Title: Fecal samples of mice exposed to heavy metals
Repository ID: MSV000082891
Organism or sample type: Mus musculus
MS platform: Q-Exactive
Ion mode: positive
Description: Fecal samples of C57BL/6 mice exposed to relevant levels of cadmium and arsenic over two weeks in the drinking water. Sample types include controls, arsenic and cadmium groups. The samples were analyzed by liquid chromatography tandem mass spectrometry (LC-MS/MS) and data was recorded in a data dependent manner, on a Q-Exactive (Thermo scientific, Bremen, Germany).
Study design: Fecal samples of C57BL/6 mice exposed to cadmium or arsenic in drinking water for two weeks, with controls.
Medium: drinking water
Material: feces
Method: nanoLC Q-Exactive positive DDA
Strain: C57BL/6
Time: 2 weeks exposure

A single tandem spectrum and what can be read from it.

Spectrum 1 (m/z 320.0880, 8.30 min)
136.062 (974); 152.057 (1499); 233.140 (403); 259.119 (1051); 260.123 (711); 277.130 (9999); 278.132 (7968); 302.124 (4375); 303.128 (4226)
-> No confident match or formula.
